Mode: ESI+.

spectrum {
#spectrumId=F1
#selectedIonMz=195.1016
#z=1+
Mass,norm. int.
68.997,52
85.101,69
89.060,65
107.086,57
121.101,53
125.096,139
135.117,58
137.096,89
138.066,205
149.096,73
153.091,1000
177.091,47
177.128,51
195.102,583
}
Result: The ion is C11H15O3+. Observed at 364 s.

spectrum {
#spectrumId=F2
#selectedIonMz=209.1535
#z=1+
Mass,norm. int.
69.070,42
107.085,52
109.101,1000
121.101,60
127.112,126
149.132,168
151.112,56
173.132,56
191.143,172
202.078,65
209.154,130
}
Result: The ion is C13H21O2+. Observed at 369 s.

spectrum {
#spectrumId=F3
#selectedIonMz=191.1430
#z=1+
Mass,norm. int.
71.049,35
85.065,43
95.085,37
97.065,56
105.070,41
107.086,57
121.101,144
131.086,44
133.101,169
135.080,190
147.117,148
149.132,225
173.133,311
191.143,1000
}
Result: The ion is C13H19O+. Possibly an in-source product of F2. Observed at 370 s.

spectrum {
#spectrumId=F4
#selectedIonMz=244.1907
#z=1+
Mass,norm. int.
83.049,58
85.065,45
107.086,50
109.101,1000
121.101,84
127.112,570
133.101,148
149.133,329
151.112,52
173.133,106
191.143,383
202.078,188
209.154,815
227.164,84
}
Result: Ion C13H26NO3+, likely [M+NH4]+ of C13H22O3; structure open. Observed at 370 s.

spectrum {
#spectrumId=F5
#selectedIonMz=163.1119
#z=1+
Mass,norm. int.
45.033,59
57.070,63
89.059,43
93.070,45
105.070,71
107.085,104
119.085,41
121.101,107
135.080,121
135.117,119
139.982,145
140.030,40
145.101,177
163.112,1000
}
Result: The ion is C11H15O+. Observed at 377 s.

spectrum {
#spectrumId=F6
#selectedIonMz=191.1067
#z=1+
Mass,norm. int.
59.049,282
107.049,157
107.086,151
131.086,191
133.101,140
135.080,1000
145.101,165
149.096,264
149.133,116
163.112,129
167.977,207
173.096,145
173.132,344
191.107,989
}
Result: The ion is C12H15O2+. Observed at 388 s.

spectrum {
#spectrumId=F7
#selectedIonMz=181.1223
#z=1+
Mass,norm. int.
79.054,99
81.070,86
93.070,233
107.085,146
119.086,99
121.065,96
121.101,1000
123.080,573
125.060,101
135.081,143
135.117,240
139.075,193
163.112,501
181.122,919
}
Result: The ion is C11H17O2+. Observed at 400 s.

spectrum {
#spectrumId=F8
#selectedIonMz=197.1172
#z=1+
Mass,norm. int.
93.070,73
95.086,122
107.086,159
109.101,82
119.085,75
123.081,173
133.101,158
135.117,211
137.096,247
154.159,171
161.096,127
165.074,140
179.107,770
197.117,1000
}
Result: The ion is C11H17O3+. Observed at 406 s.

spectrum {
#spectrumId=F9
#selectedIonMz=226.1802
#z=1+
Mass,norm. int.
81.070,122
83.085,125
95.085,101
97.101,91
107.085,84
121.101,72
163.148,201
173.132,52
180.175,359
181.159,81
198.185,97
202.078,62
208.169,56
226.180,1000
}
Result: The ion is C13H24NO2+. Observed at 409 s.

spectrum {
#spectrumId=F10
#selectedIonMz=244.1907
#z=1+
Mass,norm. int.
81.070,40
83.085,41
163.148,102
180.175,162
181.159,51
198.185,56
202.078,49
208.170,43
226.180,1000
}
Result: Ion C13H26NO3+, likely [M+H]+ of C13H25NO3; structure open. Observed at 409 s.
Structure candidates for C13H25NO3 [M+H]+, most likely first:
- 13-amino-13-oxotridecanoic acid, NC(=O)CCCCCCCCCCCC(=O)O (in silico) (0.21)
- other (0.79)

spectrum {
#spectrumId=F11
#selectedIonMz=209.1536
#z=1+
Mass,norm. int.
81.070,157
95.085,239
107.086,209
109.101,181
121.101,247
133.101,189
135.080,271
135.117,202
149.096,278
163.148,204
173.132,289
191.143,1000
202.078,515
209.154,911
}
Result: The ion is C13H21O2+. Observed at 410 s.
Structure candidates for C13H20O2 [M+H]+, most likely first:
- CC(=O)C=CC12OC1(C)CCCC2(C)C (0.11)
- 3,3,5-trimethyl-4-[(E)-3-oxobut-1-enyl]cyclohexan-1-one, CC(=O)C=CC1C(C)CC(=O)CC1(C)C (0.03)
- other (0.86)

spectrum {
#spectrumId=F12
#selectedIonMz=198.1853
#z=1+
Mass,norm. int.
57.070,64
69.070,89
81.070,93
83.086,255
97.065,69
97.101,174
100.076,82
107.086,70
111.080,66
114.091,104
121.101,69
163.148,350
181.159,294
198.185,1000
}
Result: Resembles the [M+H-H2O]+ spectrum of 12-Hydroxy lauric acid (O=C(O)CCCCCCCCCCCO, m/z 199.1693); the precursor differs by +HN -O. That gives C12H24NO+. Suggests O replaced by NH (such as acid to amide). Observed at 410 s.

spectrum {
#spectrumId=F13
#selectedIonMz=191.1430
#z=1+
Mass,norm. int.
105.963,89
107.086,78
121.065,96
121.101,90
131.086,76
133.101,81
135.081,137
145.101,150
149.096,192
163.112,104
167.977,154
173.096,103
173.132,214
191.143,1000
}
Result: The ion is C13H19O+. Observed at 411 s.
Structure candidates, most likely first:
- 4-[(E)-but-2-enylidene]-3,5,5-trimethylcyclohex-2-en-1-one, CC=CC=C1C(C)=CC(=O)CC1(C)C as [M+H]+ (0.16)
- CC1CCC2(C)CCC(=O)C=C2C1(C)O as [M+H-H2O]+ (0.06)
- other (0.78)

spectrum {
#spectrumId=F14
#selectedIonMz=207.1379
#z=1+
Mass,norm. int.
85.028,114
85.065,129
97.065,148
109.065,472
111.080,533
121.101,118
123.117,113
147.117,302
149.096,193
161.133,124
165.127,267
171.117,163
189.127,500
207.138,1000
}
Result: The ion is C13H19O2+. Observed at 418 s.
Structure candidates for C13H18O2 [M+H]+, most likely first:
- 4-Oxo-b-ionone, CC(=O)C=CC1=C(C)C(=O)CCC1(C)C (0.06)
- CC1=CCC2(O1)C(C)=CC(=O)CC2(C)C (0.04)
- 3,5,5-trimethyl-4-[(E)-3-oxobut-1-enyl]cyclohex-3-en-1-one, CC(=O)C=CC1=C(C)CC(=O)CC1(C)C (0.04)
- other (0.86)

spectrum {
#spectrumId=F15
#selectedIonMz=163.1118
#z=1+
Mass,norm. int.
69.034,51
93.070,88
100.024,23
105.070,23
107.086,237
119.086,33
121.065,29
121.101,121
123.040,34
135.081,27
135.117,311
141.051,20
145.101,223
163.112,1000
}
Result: The ion is C11H15O+. Observed at 438 s.

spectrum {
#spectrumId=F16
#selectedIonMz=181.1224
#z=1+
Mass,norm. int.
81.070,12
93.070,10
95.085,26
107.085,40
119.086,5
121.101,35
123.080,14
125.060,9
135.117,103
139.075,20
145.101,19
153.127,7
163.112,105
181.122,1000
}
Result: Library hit: Dihydroactinidiolide; C11H16O2; [M+H]+; CC1(C)CCCC2(C)OC(=O)C=C12. Observed at 455 s.

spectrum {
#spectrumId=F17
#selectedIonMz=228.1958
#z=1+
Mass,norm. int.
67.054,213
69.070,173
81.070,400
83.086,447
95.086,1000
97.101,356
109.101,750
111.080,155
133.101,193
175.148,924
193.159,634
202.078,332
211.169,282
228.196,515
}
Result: The ion is C13H26NO2+. Observed at 456 s.

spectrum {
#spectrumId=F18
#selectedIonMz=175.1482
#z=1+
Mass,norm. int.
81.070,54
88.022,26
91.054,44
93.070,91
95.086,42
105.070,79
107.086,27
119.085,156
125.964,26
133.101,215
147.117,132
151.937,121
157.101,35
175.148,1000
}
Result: The ion is C13H19+. Observed at 460 s.

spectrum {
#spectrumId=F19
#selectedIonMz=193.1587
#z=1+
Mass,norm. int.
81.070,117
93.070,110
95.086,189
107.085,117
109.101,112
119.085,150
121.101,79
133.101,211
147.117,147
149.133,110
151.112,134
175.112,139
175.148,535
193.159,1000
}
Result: The ion is C13H21O+. May be an in-source fragment. Observed at 464 s.

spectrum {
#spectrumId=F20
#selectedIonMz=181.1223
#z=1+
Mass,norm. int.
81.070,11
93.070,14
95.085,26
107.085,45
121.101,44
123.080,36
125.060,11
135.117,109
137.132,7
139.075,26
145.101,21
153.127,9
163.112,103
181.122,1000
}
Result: Neutral formula C11H16O2 ([M+H]+); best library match Dihydroactinidiolide, SMILES CC1(C)CCCC2(C)OC(=O)C=C12. Observed at 496 s.

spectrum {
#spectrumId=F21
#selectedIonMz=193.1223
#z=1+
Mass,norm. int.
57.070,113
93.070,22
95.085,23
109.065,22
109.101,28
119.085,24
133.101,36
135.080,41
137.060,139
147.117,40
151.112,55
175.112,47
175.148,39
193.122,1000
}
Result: The ion is C12H17O2+. Observed at 511 s.

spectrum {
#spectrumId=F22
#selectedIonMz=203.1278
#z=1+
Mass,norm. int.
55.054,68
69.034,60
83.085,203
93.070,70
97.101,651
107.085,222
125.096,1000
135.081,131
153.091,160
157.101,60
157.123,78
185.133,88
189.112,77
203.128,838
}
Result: The ion is C10H19O4+. May be an in-source fragment. Observed at 512 s.

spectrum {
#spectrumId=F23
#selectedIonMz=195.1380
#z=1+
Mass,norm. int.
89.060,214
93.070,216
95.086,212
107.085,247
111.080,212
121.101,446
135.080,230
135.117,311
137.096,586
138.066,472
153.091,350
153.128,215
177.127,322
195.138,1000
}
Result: The ion is C12H19O2+. Observed at 530 s.

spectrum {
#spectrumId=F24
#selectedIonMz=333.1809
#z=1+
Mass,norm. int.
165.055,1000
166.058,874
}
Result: C18H24N2O4, seen as [M+H]+; assigned to Isoxaben, CCC(C)(CC)c1cc(NC(=O)c2c(OC)cccc2OC)on1. Observed at 543 s.
Structure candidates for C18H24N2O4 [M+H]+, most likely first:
- Isoxaben, CCC(C)(CC)c1cc(NC(=O)c2c(OC)cccc2OC)on1 (0.94)
- other (0.06)

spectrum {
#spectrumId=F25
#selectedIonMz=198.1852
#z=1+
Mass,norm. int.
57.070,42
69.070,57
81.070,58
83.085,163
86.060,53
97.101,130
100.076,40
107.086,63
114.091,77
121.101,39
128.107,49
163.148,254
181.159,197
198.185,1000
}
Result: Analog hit: 12-Hydroxy lauric acid | O=C(O)CCCCCCCCCCCO | [M+H-H2O]+ | delta -0.9840 | +HN -O. Ion formula C12H24NO+. Suggests O replaced by NH (such as acid to amide). Observed at 546 s.

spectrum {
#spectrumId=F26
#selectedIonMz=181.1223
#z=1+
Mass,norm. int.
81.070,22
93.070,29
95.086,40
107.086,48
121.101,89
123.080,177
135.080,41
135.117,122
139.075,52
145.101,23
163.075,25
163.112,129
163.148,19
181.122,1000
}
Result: The ion is C11H17O2+. Observed at 568 s.

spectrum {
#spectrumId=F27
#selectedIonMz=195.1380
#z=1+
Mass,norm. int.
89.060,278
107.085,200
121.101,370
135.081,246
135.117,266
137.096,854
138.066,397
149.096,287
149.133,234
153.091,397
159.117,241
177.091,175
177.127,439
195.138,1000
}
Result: The ion is C12H19O2+. Observed at 568 s.

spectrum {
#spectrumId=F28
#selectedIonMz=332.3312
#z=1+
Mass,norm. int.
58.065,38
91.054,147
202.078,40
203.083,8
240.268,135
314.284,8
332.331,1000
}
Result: [M]+ of C23H42N: Benzyl-dimethyl-tetradecylammonium, CCCCCCCCCCCCCC[N+](C)(C)Cc1ccccc1, or an isomer much like it. Observed at 589 s.
Structure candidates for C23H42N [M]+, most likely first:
- Benzyl-dimethyl-tetradecylammonium, CCCCCCCCCCCCCC[N+](C)(C)Cc1ccccc1 (0.95)
- other (0.05)

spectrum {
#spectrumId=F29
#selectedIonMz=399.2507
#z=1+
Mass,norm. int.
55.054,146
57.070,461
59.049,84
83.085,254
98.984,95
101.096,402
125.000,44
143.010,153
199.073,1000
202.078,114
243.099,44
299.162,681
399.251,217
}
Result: C18H39O7P, seen as [M+H]+; assigned to Tri(butoxyethyl)phosphate, CCCCOCCOP(=O)(OCCOCCCC)OCCOCCCC. Likely class: Organic phosphoric acids and derivatives. Observed at 601 s.
Structure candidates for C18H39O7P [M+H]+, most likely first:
- Tri(butoxyethyl)phosphate, CCCCOCCOP(=O)(OCCOCCCC)OCCOCCCC (0.97)
- other (0.03)

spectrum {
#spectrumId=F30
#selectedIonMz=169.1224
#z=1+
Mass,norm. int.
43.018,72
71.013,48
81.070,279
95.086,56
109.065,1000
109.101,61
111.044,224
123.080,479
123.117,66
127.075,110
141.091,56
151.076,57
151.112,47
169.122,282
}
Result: The ion is C10H17O2+. Observed at 617 s.

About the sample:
Listed for the study as a whole: Synechococcus, environmental samples
MS platform: Orbitrap Exploris 480
Method: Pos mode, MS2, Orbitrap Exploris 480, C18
Material: algal extract only
Study: DOM Interlab Ring Trial LCMS - Lab 26
Tags: LCMS, DOM, Algal, Interlab
MassIVE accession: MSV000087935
